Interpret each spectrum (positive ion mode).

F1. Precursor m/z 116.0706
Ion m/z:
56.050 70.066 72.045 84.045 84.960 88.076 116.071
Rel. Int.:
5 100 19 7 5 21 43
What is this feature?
Ion formula C5H10NO2+; adduct and structure open. Possibly formed in the source. Observed at 2.0 min. Energy setting: 30.

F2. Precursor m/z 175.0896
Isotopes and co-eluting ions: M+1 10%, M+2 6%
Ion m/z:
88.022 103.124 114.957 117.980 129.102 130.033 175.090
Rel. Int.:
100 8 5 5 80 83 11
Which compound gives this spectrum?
Ion formula C7H15N2OS+; adduct and structure open. Observed at 2.1 min. Energy setting: 30.
Chance of each structure for C7H14N2OS [M+H]+: N,N-dimethylmorpholine-4-carbothioamide, CN(C)C(=S)N1CCOCC1 (6%); S-(2-aminoethyl) pyrrolidine-2-carbothioate, NCCSC(=O)C1CCCN1 (4%); none of these (90%)

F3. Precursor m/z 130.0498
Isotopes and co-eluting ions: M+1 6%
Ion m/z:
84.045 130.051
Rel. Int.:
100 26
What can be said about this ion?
Ion formula C5H8NO3+; adduct and structure open. Possibly formed in the source. Observed at 2.1 min. Energy setting: 30.

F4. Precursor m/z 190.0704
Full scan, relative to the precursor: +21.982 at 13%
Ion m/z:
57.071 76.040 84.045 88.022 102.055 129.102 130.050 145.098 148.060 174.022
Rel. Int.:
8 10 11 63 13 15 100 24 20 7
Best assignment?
Ion formula C7H12NO5+; adduct and structure open. Possibly formed in the source. Observed at 2.3 min. Energy setting: 30.

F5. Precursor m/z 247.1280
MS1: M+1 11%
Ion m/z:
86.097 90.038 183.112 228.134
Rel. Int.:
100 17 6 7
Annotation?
Ion C10H19N2O5+, likely [M+H]+ of C10H18N2O5; structure open. Class: Carboxylic acids and derivatives. Observed at 2.3 min. Energy setting: 30.
Chance of each structure for C10H18N2O5 [M+H]+: Ile-Asp, CCC(C)C(N)C(=O)NC(CC(=O)O)C(=O)O (14%); Leu-Asp, CC(C)CC(N)C(=O)NC(CC(=O)O)C(=O)O (12%); Asp-Ile, CCC(C)C(NC(=O)C(N)CC(=O)O)C(=O)O (3%); none of these (71%)

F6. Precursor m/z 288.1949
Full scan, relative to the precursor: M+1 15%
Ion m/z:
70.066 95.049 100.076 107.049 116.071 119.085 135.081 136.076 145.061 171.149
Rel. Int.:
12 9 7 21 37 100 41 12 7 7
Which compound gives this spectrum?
Ion formula C18H26NO2+; adduct and structure open. Class: Benzene and substituted derivatives. Observed at 2.4 min. Energy setting: 30.

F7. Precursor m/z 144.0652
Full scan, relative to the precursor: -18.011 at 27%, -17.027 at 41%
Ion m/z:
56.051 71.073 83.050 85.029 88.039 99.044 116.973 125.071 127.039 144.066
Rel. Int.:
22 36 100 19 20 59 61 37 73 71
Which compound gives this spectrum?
Ion formula C6H10NO3+; adduct and structure open. Observed at 2.4 min. Energy setting: 30.

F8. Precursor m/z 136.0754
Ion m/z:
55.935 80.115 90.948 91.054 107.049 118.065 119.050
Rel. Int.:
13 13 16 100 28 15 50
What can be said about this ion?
Ion formula C8H10NO+; adduct and structure open. Observed at 2.4 min. Energy setting: 30.

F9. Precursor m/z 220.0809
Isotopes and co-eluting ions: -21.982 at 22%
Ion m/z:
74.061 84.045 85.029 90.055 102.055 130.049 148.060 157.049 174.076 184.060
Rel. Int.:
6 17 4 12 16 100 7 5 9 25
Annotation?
Ion C8H14NO6+, likely [M+H]+ of C8H13NO6; structure open. Observed at 2.5 min. Energy setting: 30.
Chance of each structure for C8H13NO6 [M+H]+: N-lactoylglutamic acid, CC(O)C(=O)NC(CCC(=O)O)C(=O)O (49%); none of these (51%)

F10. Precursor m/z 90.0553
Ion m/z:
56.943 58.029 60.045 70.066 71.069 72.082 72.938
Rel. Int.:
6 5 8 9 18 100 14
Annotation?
Unassigned. Observed at 2.5 min. Energy setting: 30.

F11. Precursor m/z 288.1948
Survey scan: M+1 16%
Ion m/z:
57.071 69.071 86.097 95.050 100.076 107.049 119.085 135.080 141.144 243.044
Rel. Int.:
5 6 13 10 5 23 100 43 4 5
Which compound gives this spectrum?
Ion C18H26NO2+, likely [M+NH4]+ of C18H22O2; structure open. Observed at 2.6 min. Energy setting: 30.
Chance of each structure for C18H22O2 [M+NH4]+: Dicumyl peroxide, CC(C)(OOC(C)(C)c1ccccc1)c1ccccc1 (10%); none of these (90%)

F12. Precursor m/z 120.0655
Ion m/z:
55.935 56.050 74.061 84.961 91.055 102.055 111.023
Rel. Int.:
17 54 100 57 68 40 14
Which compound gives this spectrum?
Ion C4H10NO3+, likely [M+H]+ of C4H9NO3; structure open. Class: Carboxylic acids and derivatives. Observed at 2.6 min. Energy setting: 30.
Chance of each structure for C4H9NO3 [M+H]+: threonine, CC(O)C(N)C(=O)O (40%); Homoserine, NC(CCO)C(=O)O (4%); none of these (56%)

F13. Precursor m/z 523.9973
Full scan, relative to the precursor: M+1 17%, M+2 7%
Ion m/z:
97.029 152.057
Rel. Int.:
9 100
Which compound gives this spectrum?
Putatively Guanosine triphosphate (C10H16N5O14P3, [M+H]+): Nc1nc2c(ncn2C2OC(COP(=O)(O)OP(=O)(O)OP(=O)(O)O)C(O)C2O)c(=O)[nH]1. Class: Nucleosides, nucleotides, and analogues > Purine nucleotides. Observed at 2.6 min. Energy setting: 30.

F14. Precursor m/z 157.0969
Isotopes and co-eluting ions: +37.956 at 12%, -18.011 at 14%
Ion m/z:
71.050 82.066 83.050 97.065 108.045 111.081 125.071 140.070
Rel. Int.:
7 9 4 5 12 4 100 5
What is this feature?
Ion C7H13N2O2+, likely [M+H]+ of C7H12N2O2; structure open. Observed at 2.7 min. Energy setting: 30.

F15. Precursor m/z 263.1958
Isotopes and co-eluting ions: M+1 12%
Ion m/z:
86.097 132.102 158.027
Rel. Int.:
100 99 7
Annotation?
Ion formula C12H27N2O4+; adduct and structure open. Class: Carboxylic acids and derivatives. Observed at 2.7 min. Energy setting: 30.

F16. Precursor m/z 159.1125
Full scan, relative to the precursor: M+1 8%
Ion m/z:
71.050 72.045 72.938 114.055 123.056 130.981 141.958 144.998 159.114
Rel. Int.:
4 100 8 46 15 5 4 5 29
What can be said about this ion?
Ion formula C7H15N2O2+; adduct and structure open. Possibly formed in the source. Observed at 2.8 min. Energy setting: 30.

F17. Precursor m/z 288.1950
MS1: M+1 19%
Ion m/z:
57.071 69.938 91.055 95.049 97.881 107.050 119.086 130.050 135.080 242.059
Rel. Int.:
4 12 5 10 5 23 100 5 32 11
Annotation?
Ion C18H26NO2+, likely [M+NH4]+ of C18H22O2; structure open. Class: Benzene and substituted derivatives. Observed at 3.0 min. Energy setting: 30.
Chance of each structure for C18H22O2 [M+NH4]+: Dicumyl peroxide, CC(C)(OOC(C)(C)c1ccccc1)c1ccccc1 (10%); none of these (90%)

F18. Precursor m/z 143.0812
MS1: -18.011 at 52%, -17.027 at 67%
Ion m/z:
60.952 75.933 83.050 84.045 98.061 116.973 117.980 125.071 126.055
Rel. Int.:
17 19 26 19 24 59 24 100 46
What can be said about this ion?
Ion formula C6H11N2O2+; adduct and structure open. Observed at 3.0 min. Energy setting: 30.

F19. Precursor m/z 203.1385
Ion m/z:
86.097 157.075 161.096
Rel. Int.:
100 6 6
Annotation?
Ion C9H19N2O3+, likely [M+H]+ of C9H18N2O3; structure open. Class: Carboxylic acids and derivatives. Observed at 3.0 min. Energy setting: 30.
Chance of each structure for C9H18N2O3 [M+H]+: Ala-Ile, CCC(C)C(NC(=O)C(C)N)C(=O)O (23%); Ala-Leu, CC(C)CC(NC(=O)C(C)N)C(=O)O (4%); none of these (73%)

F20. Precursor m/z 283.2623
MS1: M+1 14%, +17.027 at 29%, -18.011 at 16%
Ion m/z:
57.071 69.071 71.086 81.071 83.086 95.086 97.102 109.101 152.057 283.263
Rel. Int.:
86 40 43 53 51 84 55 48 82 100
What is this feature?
Ion formula C18H35O2+; adduct and structure open. Observed at 3.1 min. Energy setting: 30.

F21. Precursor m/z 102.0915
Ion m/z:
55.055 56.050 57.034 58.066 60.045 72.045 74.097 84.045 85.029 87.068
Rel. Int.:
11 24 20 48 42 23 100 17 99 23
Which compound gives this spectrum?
Ion formula C5H12NO+; adduct and structure open. Observed at 3.1 min. Energy setting: 30.

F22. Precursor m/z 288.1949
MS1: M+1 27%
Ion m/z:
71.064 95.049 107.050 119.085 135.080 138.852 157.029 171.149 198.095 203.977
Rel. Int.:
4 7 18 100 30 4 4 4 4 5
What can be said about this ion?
Ion C18H26NO2+, likely [M+NH4]+ of C18H22O2; structure open. Class: Benzene and substituted derivatives. Observed at 3.1 min. Energy setting: 30.
Chance of each structure for C18H22O2 [M+NH4]+: Dicumyl peroxide, CC(C)(OOC(C)(C)c1ccccc1)c1ccccc1 (10%); none of these (90%)

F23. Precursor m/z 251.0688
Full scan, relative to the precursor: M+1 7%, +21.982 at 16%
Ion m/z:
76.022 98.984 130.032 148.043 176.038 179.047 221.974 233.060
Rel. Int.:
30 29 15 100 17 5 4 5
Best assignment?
Ion C8H15N2O5S+, likely [M+H]+ of C8H14N2O5S; structure open. Class: Carboxylic acids and derivatives. Observed at 3.2 min. Energy setting: 30.
Chance of each structure for C8H14N2O5S [M+H]+: CC(O)C(=O)NC(CS)C(=O)NCC(=O)O (in silico) (21%); none of these (79%)

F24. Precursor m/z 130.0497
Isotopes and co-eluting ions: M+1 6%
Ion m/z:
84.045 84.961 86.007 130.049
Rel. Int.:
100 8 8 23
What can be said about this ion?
Ion formula C5H8NO3+; adduct and structure open. Class: Carboxylic acids and derivatives. Observed at 3.2 min. Energy setting: 30.
Chance of each structure: glutamic acid, NC(CCC(=O)O)C(=O)O as [M+H-H2O]+ (30%); Pyroglutamic acid, O=C1CCC(C(=O)O)N1 as [M+H]+ (18%); 4-hydroxy-2,3-dihydro-1H-pyrrole-2-carboxylic acid, O=C(O)C1CC(O)=CN1 as [M+H]+ (6%); 1-formylazetidine-2-carboxylic acid, O=CN1CCC1C(=O)O as [M+H]+ (3%); none of these (43%)

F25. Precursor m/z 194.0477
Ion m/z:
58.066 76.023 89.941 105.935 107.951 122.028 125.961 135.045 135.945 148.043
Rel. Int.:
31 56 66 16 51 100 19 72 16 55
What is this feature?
Ion C6H12NO4S+, likely [M+H]+ of C6H11NO4S; structure open. Class: Carboxylic acids and derivatives. Observed at 3.3 min. Energy setting: 30.
Chance of each structure for C6H11NO4S [M+H]+: Lactoylcysteine, CC(O)C(=O)NC(CS)C(=O)O (44%); O=C(CCO)NC(CS)C(=O)O (7%); none of these (49%)

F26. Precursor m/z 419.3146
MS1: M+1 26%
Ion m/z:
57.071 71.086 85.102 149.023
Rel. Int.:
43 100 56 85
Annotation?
No confident match or formula. Observed at 3.3 min. Energy setting: 30.

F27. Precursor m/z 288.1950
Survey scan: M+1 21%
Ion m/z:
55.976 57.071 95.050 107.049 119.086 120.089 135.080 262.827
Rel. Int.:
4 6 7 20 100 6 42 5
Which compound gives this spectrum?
Ion C18H26NO2+, likely [M+NH4]+ of C18H22O2; structure open. Class: Benzene and substituted derivatives. Observed at 3.3 min. Energy setting: 30.
Chance of each structure for C18H22O2 [M+NH4]+: Dicumyl peroxide, CC(C)(OOC(C)(C)c1ccccc1)c1ccccc1 (10%); none of these (90%)

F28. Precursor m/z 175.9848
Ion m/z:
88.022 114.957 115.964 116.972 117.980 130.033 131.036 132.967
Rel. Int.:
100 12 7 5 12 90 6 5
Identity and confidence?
No confident match or formula. Observed at 3.4 min. Energy setting: 30.

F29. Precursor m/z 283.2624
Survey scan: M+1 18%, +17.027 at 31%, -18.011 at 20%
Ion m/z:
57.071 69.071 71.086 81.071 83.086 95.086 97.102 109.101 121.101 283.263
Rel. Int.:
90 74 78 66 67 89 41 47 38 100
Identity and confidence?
Ion formula C18H35O2+; adduct and structure open. Class: Fatty Acyls. Observed at 3.4 min. Energy setting: 30.

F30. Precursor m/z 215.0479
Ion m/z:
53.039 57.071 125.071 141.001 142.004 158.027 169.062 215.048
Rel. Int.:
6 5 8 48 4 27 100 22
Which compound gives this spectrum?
Ion C8H11N2O3S+, likely [M+H]+ of C8H10N2O3S; structure open. Observed at 3.4 min. Energy setting: 30.
Chance of each structure for C8H10N2O3S [M+H]+: 1-(benzenesulfonyl)-3-methylurea, CNC(=O)NS(=O)(=O)c1ccccc1 (53%); none of these (47%)

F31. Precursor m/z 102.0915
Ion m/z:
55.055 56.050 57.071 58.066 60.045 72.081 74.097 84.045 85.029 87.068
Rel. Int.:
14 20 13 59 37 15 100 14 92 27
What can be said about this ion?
Ion formula C5H12NO+; adduct and structure open. Observed at 3.5 min. Energy setting: 30.

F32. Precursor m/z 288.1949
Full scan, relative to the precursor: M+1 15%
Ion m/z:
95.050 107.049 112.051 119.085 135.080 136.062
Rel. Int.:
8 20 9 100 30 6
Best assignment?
Ion C18H26NO2+, likely [M+NH4]+ of C18H22O2; structure open. Observed at 3.5 min. Energy setting: 30.
Chance of each structure for C18H22O2 [M+NH4]+: Dicumyl peroxide, CC(C)(OOC(C)(C)c1ccccc1)c1ccccc1 (10%); none of these (90%)

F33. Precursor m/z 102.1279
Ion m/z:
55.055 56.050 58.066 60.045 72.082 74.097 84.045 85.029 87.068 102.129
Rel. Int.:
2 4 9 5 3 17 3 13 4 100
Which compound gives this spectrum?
Ion C6H16N+, likely [M+H]+ of C6H15N; structure open. Observed at 3.6 min. Energy setting: 30.
Chance of each structure for C6H15N [M+H]+: Triethylamine, CCN(CC)CC (52%); hexylamine, CCCCCCN (5%); none of these (43%)

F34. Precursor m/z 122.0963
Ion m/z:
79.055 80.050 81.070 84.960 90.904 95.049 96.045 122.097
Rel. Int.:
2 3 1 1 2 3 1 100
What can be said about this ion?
Ion formula C8H12N+; adduct and structure open. Observed at 3.6 min. Energy setting: 30.

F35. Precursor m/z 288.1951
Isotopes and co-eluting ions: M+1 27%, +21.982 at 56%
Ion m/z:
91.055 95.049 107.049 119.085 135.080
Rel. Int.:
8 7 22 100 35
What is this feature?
Ion C18H26NO2+, likely [M+NH4]+ of C18H22O2; structure open. Class: Benzene and substituted derivatives. Observed at 3.7 min. Energy setting: 30.
Chance of each structure for C18H22O2 [M+NH4]+: Dicumyl peroxide, CC(C)(OOC(C)(C)c1ccccc1)c1ccccc1 (10%); none of these (90%)

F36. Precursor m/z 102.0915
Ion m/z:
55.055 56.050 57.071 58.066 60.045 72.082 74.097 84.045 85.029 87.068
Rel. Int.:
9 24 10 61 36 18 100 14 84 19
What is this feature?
Ion formula C5H12NO+; adduct and structure open. Observed at 3.7 min. Energy setting: 30.

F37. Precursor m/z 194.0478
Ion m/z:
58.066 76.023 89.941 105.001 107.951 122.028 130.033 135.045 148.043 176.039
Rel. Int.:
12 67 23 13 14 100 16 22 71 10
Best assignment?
Ion C6H12NO4S+, likely [M+H]+ of C6H11NO4S; structure open. Class: Carboxylic acids and derivatives. Observed at 3.7 min. Energy setting: 30.
Chance of each structure for C6H11NO4S [M+H]+: Lactoylcysteine, CC(O)C(=O)NC(CS)C(=O)O (44%); O=C(CCO)NC(CS)C(=O)O (7%); none of these (49%)

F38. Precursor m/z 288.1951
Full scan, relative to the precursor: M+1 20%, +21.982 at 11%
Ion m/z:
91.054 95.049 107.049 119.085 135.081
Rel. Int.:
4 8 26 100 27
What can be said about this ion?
Ion C18H26NO2+, likely [M+NH4]+ of C18H22O2; structure open. Class: Benzene and substituted derivatives. Observed at 3.8 min. Energy setting: 30.
Chance of each structure for C18H22O2 [M+NH4]+: Dicumyl peroxide, CC(C)(OOC(C)(C)c1ccccc1)c1ccccc1 (10%); none of these (90%)

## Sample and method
Sample origin: Homo sapiens
Acquired on: Agilent 6545 QTOF
Preparation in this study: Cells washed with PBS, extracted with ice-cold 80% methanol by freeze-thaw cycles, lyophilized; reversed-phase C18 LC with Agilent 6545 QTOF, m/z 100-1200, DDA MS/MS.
Extract: 80% methanol
Material: breast cancer cells
Strain: MDA-MB-231
Genotype: control (empty vector)
Sample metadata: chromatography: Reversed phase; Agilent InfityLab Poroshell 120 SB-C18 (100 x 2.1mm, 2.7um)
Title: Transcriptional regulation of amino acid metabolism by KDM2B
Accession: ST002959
